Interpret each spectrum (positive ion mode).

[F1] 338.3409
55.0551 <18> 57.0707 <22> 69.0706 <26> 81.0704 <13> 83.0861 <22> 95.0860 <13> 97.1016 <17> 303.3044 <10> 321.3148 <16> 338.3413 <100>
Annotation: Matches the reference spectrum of FA 22:1 amide: C22H43NO, ion [M+H]+. The chain is known only by its carbons and double bonds. Observed at 15.9 min.
Peak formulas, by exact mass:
- 338.3413 C22H44NO+ (precursor)
- 321.3148 C22H41O+
- 303.3044 C22H39+
- 97.1016 C7H13+
- 95.0860 C7H11+
- 83.0861 C6H11+
- 81.0704 C6H9+
- 69.0706 C5H9+
- 57.0707 C4H9+
- 55.0551 C4H7+

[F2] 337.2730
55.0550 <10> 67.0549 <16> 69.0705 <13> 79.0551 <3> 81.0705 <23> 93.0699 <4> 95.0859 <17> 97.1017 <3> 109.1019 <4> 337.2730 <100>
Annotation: Ion formula C21H37O3+; adduct and structure open. Observed at 16.9 min.
Peak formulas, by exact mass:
- 337.2730 C21H37O3+ (precursor)
- 109.1019 C8H13+
- 97.1017 C7H13+
- 95.0859 C7H11+
- 93.0699 C7H9+
- 81.0705 C6H9+
- 79.0551 C6H7+
- 69.0705 C5H9+
- 67.0549 C5H7+
- 55.0550 C4H7+

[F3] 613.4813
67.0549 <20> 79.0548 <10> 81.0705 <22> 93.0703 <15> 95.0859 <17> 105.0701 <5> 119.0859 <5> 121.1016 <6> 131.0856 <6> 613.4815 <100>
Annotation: Ion formula C39H65O5+; adduct and structure open. Likely class: Glycerolipids. Observed at 15.8 min.
Peak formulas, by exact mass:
- 613.4815 C39H65O5+ (precursor)
- 131.0856 C10H11+
- 121.1016 C9H13+
- 119.0859 C9H11+
- 105.0701 C8H9+
- 95.0859 C7H11+
- 93.0703 C7H9+
- 81.0705 C6H9+
- 79.0548 C6H7+
- 67.0549 C5H7+

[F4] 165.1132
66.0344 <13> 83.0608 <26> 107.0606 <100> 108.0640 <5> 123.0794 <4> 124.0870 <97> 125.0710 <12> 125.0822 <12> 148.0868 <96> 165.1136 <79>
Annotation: Ion formula C8H13N4+; adduct and structure open. Observed at 19.9 min.
Peak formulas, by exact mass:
- 165.1136 C8H13N4+ (precursor)
- 148.0868 C8H10N3+
- 125.0822 C5H9N4+
- 124.0870 C6H10N3+
- 107.0606 C6H7N2+
- 83.0608 C4H7N2+
- 66.0344 C4H4N+

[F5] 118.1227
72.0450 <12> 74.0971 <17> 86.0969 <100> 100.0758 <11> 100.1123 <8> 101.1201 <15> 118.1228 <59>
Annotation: Ion formula C6H16NO+; adduct and structure open. Observed at 19.9 min.
Peak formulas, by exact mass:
- 118.1228 C6H16NO+ (precursor)
- 100.1123 C6H14N+
- 86.0969 C5H12N+
- 74.0971 C4H12N+
Possible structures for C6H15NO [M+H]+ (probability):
- N,N-diethylethanamine oxide, CC[N+]([O-])(CC)CC 34%
- not listed 66%

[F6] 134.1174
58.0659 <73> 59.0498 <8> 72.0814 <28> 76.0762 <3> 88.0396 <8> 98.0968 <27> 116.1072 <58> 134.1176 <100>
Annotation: Ion C6H16NO2+, likely [M+H]+ of C6H15NO2; structure open. Observed at 19.9 min.
Peak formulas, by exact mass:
- 134.1176 C6H16NO2+ (precursor)
- 116.1072 C6H14NO+
- 98.0968 C6H12N+
- 76.0762 C3H10NO+
- 72.0814 C4H10N+
- 59.0498 C3H7O+
- 58.0659 C3H8N+
Possible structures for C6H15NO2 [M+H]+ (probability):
- 1-(1-hydroxypropan-2-ylamino)propan-2-ol, CC(O)CNC(C)CO 7%
- 2-(3-hydroxypropylamino)propan-1-ol, CC(CO)NCCCO 5%
- Diisopropanolamine, CC(O)CNCC(C)O 5%
- not listed 83%

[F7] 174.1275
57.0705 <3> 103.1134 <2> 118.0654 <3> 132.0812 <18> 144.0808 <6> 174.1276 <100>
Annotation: Ion C12H16N+, likely [M+H]+ of C12H15N; structure open. Observed at 16.0 min.
Peak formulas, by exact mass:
- 174.1276 C12H16N+ (precursor)
- 144.0808 C10H10N+
- 132.0812 C9H10N+
- 118.0654 C8H8N+
- 57.0705 C4H9+
Possible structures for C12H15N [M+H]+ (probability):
- 2,2,4-Trimethyl-1,2-dihydroquinoline, CC1=CC(C)(C)Nc2ccccc21 48%
- not listed 52%

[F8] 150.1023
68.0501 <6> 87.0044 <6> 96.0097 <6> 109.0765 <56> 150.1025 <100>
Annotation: Ion formula C8H12N3+; adduct and structure open. Observed at 19.9 min.
Peak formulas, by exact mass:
- 150.1025 C8H12N3+ (precursor)
- 109.0765 C6H9N2+
- 68.0501 C4H6N+

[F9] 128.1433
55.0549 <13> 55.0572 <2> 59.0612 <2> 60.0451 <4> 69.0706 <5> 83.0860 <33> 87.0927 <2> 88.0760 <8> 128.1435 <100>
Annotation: Ion formula C8H18N+; adduct and structure open. Likely class: Organonitrogen compounds. Observed at 19.9 min.
Peak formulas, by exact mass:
- 128.1435 C8H18N+ (precursor)
- 83.0860 C6H11+
- 69.0706 C5H9+
- 55.0549 C4H7+

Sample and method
Run type: pooled QC
Project: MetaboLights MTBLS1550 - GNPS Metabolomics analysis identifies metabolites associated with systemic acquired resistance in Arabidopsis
